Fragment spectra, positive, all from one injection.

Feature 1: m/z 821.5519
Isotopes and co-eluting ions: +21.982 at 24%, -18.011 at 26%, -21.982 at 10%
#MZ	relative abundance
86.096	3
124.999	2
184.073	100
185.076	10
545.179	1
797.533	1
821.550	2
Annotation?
Unassigned. RT = 326 s Collision energy 30.

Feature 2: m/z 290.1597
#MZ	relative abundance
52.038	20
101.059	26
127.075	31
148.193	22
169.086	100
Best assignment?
Fragments: 169.086 C9H13O3+, 127.075 C7H11O2+, 101.059 C5H9O2+. Ion formula C13H24NO6+; adduct and structure open. Estimated probability 0.91. RT = 327 s Collision energy 30.
Ranked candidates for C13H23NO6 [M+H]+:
  26% diethyl 2-[(2S)-4-methyl-1-nitropentan-2-yl]propanedioate, CCOC(=O)C(C(=O)OCC)C(CC(C)C)C[N+](=O)[O-]
  74% none of these

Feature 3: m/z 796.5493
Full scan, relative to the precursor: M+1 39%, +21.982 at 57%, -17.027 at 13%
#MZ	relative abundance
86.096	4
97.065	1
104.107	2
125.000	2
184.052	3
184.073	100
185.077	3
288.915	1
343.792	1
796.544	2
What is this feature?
Ion C44H79NO9P+, likely [M+H]+ of C44H78NO9P; structure open. Estimated probability 0.96. RT = 327 s Collision energy 30.

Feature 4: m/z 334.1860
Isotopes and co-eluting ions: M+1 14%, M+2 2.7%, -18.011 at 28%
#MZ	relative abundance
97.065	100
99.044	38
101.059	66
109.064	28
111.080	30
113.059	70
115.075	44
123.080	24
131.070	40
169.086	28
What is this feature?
Fragments: 115.075 C6H11O2+, 113.059 C6H9O2+, 101.059 C5H9O2+, 97.065 C6H9O+. Ion formula C15H28NO7+; adduct and structure open. Estimated probability 0.98. RT = 330 s Collision energy 30.

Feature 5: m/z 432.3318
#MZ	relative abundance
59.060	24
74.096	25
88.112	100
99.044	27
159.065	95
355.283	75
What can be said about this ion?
Peaks explained: 355.283 C21H39O4+, 159.065 C7H11O4+, 99.044 C5H7O2+. Ion formula C23H46NO6+; adduct and structure open. Estimated probability 0.98. RT = 330 s Collision energy 30.

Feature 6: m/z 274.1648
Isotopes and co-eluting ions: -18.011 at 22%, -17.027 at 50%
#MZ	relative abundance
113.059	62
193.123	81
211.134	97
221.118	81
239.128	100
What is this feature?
Fragments: 239.128 C13H19O4+, 221.118 C13H17O3+, 193.123 C12H17O2+. Ion C13H24NO5+, likely [M+NH4]+ of C13H20O5; structure open. Estimated probability 0.99. RT = 330 s Collision energy 30.

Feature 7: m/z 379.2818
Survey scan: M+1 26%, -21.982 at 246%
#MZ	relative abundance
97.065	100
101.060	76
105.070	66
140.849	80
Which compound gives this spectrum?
Ion C21H40NaO4+, likely [M+Na]+ of C21H40O4; structure open. Another ion of the same compound would help confirm this. Estimated probability 0.92. RT = 330 s Collision energy 30.

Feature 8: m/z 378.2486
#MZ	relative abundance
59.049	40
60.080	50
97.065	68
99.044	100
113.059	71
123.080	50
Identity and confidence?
Fragments: 113.059 C6H9O2+, 99.044 C5H7O2+, 97.065 C6H9O+, 60.080 C3H10N+. Ion formula C18H36NO7+; adduct and structure open. Estimated probability 0.92. RT = 331 s Collision energy 30.

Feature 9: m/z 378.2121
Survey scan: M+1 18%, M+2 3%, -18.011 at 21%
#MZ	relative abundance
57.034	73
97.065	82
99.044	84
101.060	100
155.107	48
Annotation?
Assigned ions: 155.107 C9H15O2+, 101.060 C5H9O2+, 99.044 C5H7O2+, 97.065 C6H9O+, 57.034 C3H5O+. Ion formula C17H32NO8+; adduct and structure open. Estimated probability 0.90. RT = 331 s Collision energy 30.

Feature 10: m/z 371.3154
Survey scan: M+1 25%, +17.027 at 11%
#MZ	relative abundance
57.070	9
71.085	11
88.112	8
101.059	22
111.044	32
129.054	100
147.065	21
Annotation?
Main product ions: 147.065 C6H11O4+, 129.054 C6H9O3+, 111.044 C6H7O2+, 101.059 C5H9O2+, 71.085 C5H11+, 57.070 C4H9+. C22H42O4, seen as [M+H]+. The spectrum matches Di(2-ethylhexyl) adipate, CCCCC(CC)COC(=O)CCCCC(=O)OCC(CC)CCCC (MSI level 2). RT = 331 s Collision energy 30.

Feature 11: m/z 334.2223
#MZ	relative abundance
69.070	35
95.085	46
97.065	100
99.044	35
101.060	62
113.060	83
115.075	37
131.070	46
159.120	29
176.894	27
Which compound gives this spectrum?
Fragments: 131.070 C6H11O3+, 115.075 C6H11O2+, 113.060 C6H9O2+, 101.060 C5H9O2+, 97.065 C6H9O+, 95.085 C7H11+. Ion formula C16H32NO6+; adduct and structure open. Estimated probability 0.96. RT = 331 s Collision energy 30.

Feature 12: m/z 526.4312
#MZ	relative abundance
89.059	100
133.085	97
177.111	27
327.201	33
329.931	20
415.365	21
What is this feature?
Ion formula C27H60NO8+; adduct and structure open. Estimated probability 0.99. RT = 332 s Collision energy 30.

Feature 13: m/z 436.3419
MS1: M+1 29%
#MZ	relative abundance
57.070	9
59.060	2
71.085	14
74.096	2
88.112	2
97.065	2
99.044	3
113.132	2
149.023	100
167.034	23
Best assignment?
Peaks explained: 167.034 C8H7O4+, 149.023 C8H5O3+. Ion C26H46NO4+, likely [M+NH4]+ of C26H42O4; structure open. Class: Benzene and substituted derivatives. Estimated probability 0.97. RT = 333 s Collision energy 30.

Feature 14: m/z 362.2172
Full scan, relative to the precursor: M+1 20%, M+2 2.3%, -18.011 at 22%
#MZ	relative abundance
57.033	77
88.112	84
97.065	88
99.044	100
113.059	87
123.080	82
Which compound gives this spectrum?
Peaks explained: 113.059 C6H9O2+, 99.044 C5H7O2+, 97.065 C6H9O+, 88.112 C5H14N+. Tentative composition C17H32NO7+. Estimated probability 0.65. RT = 333 s Collision energy 30.

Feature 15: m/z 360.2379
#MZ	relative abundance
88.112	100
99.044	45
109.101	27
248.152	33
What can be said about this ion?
Ion formula C18H34NO6+; adduct and structure open. Another ion of the same compound would help confirm this. Estimated probability 0.93. RT = 333 s Collision energy 30.

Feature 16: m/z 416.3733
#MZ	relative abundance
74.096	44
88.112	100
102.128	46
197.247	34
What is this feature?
Fragment formulas: 102.128 C6H16N+, 88.112 C5H14N+, 74.096 C4H12N+. Ion formula C24H50NO4+; adduct and structure open. Estimated probability 0.91. RT = 333 s Collision energy 30.

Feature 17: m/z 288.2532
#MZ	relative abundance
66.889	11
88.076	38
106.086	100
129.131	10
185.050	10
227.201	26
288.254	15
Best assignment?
Fragment formulas: 106.086 C4H12NO2+, 88.076 C4H10NO+. Lauryl diethanolamide, CCCCCCCCCCCC(=O)N(CCO)CCO or a close isomer (C16H33NO3, [M+H]+). Estimated probability 0.98. RT = 333 s Collision energy 30.
Ranked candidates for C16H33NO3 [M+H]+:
  16% Lauryl diethanolamide, CCCCCCCCCCCC(=O)N(CCO)CCO
  84% none of these

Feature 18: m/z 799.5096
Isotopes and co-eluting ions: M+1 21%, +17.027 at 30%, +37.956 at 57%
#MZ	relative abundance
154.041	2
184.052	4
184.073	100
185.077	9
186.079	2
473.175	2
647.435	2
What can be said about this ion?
No annotation. RT = 333 s Collision energy 30.

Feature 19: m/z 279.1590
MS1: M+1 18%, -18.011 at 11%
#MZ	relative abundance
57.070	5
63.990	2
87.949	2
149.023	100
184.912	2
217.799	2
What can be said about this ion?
Fragments: 149.023 C8H5O3+, 57.070 C4H9+. Ion C16H23O4+, likely [M+H]+ of C16H22O4; structure open. Estimated probability 0.94. RT = 334 s Collision energy 30.
Ranked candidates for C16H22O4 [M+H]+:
  30% Dibutyl phthalate, CCCCOC(=O)c1ccccc1C(=O)OCCCC
  14% Diisobutyl phthalate, CC(C)COC(=O)c1ccccc1C(=O)OCC(C)C
  56% none of these

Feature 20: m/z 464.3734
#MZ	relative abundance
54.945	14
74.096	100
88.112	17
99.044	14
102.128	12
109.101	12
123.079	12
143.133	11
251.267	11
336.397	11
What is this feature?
Fragments: 88.112 C5H14N+, 74.096 C4H12N+. Ion formula C28H50NO4+; adduct and structure open. Estimated probability 0.98. RT = 335 s Collision energy 30.

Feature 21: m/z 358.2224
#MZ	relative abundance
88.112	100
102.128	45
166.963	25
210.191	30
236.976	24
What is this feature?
Ion formula C18H32NO6+; adduct and structure open. Another ion of the same compound would help confirm this. Estimated probability 0.90. RT = 335 s Collision energy 30.

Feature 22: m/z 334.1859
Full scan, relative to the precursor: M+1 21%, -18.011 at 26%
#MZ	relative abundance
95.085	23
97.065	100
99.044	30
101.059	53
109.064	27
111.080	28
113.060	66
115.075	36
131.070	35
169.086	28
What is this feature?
Assigned ions: 131.070 C6H11O3+, 115.075 C6H11O2+, 113.060 C6H9O2+, 101.059 C5H9O2+, 99.044 C5H7O2+, 97.065 C6H9O+. Ion formula C15H28NO7+; adduct and structure open. Estimated probability 0.98. RT = 336 s Collision energy 30.

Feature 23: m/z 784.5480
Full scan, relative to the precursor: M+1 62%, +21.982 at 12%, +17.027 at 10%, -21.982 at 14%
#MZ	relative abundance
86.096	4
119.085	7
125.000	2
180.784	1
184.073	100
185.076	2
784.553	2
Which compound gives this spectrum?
Tentative composition C43H79NO9P+. RT = 336 s Collision energy 30.

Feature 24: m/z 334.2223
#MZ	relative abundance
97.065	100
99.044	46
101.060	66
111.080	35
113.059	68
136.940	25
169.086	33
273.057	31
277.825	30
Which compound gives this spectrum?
Assigned ions: 113.059 C6H9O2+, 97.065 C6H9O+. Ion formula C16H32NO6+; adduct and structure open. Estimated probability 0.92. RT = 337 s Collision energy 30.

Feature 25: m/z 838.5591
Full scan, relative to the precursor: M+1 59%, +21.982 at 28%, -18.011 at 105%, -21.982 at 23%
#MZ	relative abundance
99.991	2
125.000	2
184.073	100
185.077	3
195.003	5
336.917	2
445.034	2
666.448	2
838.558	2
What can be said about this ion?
Ion formula C46H81NO10P+; adduct and structure open. Estimated probability 0.97. RT = 338 s Collision energy 30.

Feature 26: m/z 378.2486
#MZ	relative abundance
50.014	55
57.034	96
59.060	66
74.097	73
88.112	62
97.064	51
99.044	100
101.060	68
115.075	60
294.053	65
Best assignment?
Fragments: 115.075 C6H11O2+, 101.060 C5H9O2+, 99.044 C5H7O2+, 97.064 C6H9O+, 57.034 C3H5O+. Ion formula C18H36NO7+; adduct and structure open. Estimated probability 0.90. RT = 338 s Collision energy 30.

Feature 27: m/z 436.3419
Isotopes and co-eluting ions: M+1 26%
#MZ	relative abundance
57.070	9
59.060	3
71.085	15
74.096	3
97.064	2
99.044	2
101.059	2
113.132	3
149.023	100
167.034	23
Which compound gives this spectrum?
Main product ions: 167.034 C8H7O4+, 149.023 C8H5O3+, 71.085 C5H11+, 57.070 C4H9+. Ion C26H46NO4+, likely [M+NH4]+ of C26H42O4; structure open. Class: Benzene and substituted derivatives. Estimated probability 0.97. RT = 339 s Collision energy 30.

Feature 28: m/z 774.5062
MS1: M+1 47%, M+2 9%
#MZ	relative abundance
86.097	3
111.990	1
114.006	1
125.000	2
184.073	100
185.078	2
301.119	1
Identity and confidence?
Fragments are those of a phosphatidylcholine. Mass fits PC 36:8, C44H72NO8P, as [M+H]+. RT = 339 s Collision energy 30.

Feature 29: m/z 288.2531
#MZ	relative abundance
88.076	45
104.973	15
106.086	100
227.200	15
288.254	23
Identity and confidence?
Lauryl diethanolamide, CCCCCCCCCCCC(=O)N(CCO)CCO or a close isomer (C16H33NO3, [M+H]+). Class: Fatty Acyls. Estimated probability 0.99. RT = 339 s Collision energy 30.
Ranked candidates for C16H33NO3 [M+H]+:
  16% Lauryl diethanolamide, CCCCCCCCCCCC(=O)N(CCO)CCO
  84% none of these

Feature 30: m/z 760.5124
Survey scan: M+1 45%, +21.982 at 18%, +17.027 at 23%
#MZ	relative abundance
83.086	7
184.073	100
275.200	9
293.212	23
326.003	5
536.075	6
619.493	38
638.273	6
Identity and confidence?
Main product ions: 619.493 C38H67O6+, 275.200 C18H27O2+, 184.073 C5H15NO4P+, 83.086 C6H11+. Ion formula C40H75NO10P+; adduct and structure open. Estimated probability 0.97. RT = 341 s Collision energy 30.

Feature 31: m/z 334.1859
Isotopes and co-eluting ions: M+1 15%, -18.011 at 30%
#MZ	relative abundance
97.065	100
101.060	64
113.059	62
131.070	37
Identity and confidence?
Peaks explained: 131.070 C6H11O3+, 113.059 C6H9O2+, 101.060 C5H9O2+, 97.065 C6H9O+. Ion formula C15H28NO7+; adduct and structure open. Estimated probability 0.97. RT = 342 s Collision energy 30.

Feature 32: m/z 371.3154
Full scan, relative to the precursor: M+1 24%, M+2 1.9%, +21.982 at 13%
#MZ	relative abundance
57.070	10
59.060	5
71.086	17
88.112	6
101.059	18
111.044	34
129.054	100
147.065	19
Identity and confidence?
Peaks explained: 147.065 C6H11O4+, 129.054 C6H9O3+, 111.044 C6H7O2+. C22H42O4, seen as [M+H]+. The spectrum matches Di(2-ethylhexyl) adipate, CCCCC(CC)COC(=O)CCCCC(=O)OCC(CC)CCCC (MSI level 2). RT = 343 s Collision energy 30.

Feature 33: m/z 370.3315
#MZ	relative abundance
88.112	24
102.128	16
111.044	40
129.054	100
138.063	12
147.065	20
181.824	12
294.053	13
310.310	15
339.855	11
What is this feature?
Main product ions: 129.054 C6H9O3+, 111.044 C6H7O2+, 88.112 C5H14N+. Ion formula C22H44NO3+; adduct and structure open. Class: Fatty Acyls. Estimated probability 0.97. RT = 344 s Collision energy 30.

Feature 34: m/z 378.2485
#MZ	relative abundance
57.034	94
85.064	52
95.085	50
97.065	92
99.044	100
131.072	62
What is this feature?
Ion formula C18H36NO7+; adduct and structure open. Estimated probability 0.99. RT = 344 s Collision energy 30.

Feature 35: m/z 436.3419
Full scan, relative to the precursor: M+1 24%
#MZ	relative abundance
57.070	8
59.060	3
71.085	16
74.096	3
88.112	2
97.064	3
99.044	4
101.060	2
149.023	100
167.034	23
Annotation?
Assigned ions: 167.034 C8H7O4+, 149.023 C8H5O3+, 71.085 C5H11+, 57.070 C4H9+. Ion C26H46NO4+, likely [M+NH4]+ of C26H42O4; structure open. Estimated probability 0.97. RT = 345 s Collision energy 30.

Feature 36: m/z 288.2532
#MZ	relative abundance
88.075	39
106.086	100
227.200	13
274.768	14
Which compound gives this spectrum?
Fragments: 227.200 C14H27O2+, 106.086 C4H12NO2+, 88.075 C4H10NO+. Lauryl diethanolamide, CCCCCCCCCCCC(=O)N(CCO)CCO or a close isomer (C16H33NO3, [M+H]+). Estimated probability 0.99. RT = 345 s Collision energy 30.
Ranked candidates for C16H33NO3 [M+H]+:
  16% Lauryl diethanolamide, CCCCCCCCCCCC(=O)N(CCO)CCO
  84% none of these

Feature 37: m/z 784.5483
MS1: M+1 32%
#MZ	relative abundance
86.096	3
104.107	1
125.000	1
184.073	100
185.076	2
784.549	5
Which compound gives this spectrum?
Tentative composition C43H79NO9P+. RT = 348 s Collision energy 30.

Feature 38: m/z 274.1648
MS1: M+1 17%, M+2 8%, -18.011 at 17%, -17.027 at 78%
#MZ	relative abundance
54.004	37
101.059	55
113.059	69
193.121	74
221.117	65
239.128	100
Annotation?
Fragments: 239.128 C13H19O4+, 221.117 C13H17O3+, 193.121 C12H17O2+, 113.059 C6H9O2+. Ion C13H24NO5+, likely [M+NH4]+ of C13H20O5; structure open. Estimated probability 0.97. RT = 348 s Collision energy 30.

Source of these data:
Sample origin: Caenorhabditis elegans
Instrument: Thermo Orbitrap ID-X Tribrid
This injection: material: whole worms (day 1 adults); time: day 1 adult; genotype: osm-8(dr170) mutant; medium: NGM plates with OP50, 51 mM NaCl; method: positive mode lipidomics, C18; sample source: C.Elegans tissue
Data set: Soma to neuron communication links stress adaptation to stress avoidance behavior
